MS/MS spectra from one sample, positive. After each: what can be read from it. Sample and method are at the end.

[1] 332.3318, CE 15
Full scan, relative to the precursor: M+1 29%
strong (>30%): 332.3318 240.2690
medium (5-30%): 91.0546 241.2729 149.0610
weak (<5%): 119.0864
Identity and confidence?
The ion is C23H42N+. Class: Benzene and substituted derivatives. tR 8.3 min.
Fragment ions: 91.0546: C7H7+; 119.0864: C9H11+; 240.2690: C16H34N+; 332.3318: C23H42N+ precursor

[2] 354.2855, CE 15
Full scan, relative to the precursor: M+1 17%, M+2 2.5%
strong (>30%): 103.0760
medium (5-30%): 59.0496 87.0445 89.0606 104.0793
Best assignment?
Likely formula C17H36O6 ([M+NH4]+, ion C17H40NO6+). Class: Organooxygen compounds. tR 8.4 min.
Possible structures for C17H36O6 [M+NH4]+ (probability): 0.42 CCCCOCCOCCOCOCCOCCOCCCC; 0.58 something else
Fragment ions: 59.0496: C3H7O+; 87.0445: C4H7O2+; 89.0606: C4H9O2+; 103.0760: C5H11O2+

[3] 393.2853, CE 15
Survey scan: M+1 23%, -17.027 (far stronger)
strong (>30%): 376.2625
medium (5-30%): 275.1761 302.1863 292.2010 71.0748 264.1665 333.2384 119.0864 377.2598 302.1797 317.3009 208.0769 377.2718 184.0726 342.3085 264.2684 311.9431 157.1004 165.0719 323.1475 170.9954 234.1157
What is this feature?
The ion is C21H37N4O3+. Another ion of the same compound would help confirm this. tR 8.0 min.
Fragment ions: 119.0864: C9H11+; 157.1004: C12H13+; 184.0726: C7H10N3O3+; 208.0769: C14H10NO+; 264.2684: C18H34N+; 275.1761: C16H23N2O2+; 292.2010: C16H26N3O2+; 302.1863: C19H26O3+•; 376.2625: C21H34N3O3+

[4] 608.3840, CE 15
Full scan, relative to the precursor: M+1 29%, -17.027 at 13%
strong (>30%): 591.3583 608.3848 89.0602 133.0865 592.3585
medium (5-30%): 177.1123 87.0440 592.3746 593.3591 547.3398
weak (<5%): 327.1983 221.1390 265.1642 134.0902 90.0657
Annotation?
The ion is C26H58NO14+. Class: Organooxygen compounds. tR 4.4 min.
Fragment ions: 87.0440: C4H7O2+; 89.0602: C4H9O2+; 133.0865: C6H13O3+; 177.1123: C8H17O4+; 221.1390: C10H21O5+; 265.1642: C12H25O6+; 591.3583: C26H55O14+; 592.3585: C25H54NO14+; 608.3848: C26H58NO14+ precursor

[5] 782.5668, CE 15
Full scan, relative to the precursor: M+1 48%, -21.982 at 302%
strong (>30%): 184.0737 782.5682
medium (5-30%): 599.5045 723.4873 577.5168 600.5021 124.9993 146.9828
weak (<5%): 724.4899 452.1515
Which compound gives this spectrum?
The ion is C42H82NNaO8P+. Class: Glycerophospholipids. Another ion of the same compound would help confirm this. tR 7.0 min.
Fragment ions: 146.9828: C2H5NaO4P+; 782.5682: C42H82NNaO8P+ precursor

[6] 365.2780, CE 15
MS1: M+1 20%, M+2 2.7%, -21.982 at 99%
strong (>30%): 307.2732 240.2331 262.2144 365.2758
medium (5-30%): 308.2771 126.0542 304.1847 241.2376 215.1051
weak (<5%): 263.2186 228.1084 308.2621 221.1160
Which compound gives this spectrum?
Lauramidopropyl betaine, CCCCCCCCCCCC(=O)NCCC[N+](C)(C)CC(=O)[O-] or a close isomer (C19H38N2O3, [M+Na]+). Class: Carboxylic acids and derivatives. tR 7.6 min.
Possible structures for C19H38N2O3 [M+Na]+ (probability): 0.92 Lauramidopropyl betaine, CCCCCCCCCCCC(=O)NCCC[N+](C)(C)CC(=O)[O-]; 0.08 something else
Fragment ions: 126.0542: C6H8NO2+; 221.1160: C11H18NaO3+; 240.2331: C15H30NO+; 262.2144: C15H29NNaO+; 365.2758: C19H38N2NaO3+ precursor

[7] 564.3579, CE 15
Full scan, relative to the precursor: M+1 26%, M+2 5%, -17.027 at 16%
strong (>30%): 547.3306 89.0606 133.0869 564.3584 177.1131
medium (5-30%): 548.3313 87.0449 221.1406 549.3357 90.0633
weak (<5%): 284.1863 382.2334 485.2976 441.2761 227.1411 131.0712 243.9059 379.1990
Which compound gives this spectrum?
dodecaethylene glycol, OCCOCCOCCOCCOCCOCCOCCOCCOCCOCCOCCOCCO or a close isomer (C24H50O13, [M+NH4]+). Class: Organooxygen compounds. tR 3.8 min.
Possible structures for C24H50O13 [M+NH4]+ (probability): 0.46 dodecaethylene glycol, OCCOCCOCCOCCOCCOCCOCCOCCOCCOCCOCCOCCO; 0.54 something else
Fragment ions: 87.0449: C4H7O2+; 89.0606: C4H9O2+; 131.0712: C6H11O3+; 133.0869: C6H13O3+; 177.1131: C8H17O4+; 221.1406: C13H19NO2+•; 284.1863: C15H26NO4+; 485.2976: C22H45O11+; 547.3306: C24H51O13+; 564.3584: C24H54NO13+ precursor

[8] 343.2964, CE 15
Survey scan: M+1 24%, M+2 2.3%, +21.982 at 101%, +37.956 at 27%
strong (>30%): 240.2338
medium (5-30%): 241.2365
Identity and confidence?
The ion is C19H39N2O3+. Class: Carboxylic acids and derivatives. tR 7.6 min.
Fragment ions: 240.2338: C15H30NO+

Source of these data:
MS platform: Waters SYNAPT G2-S
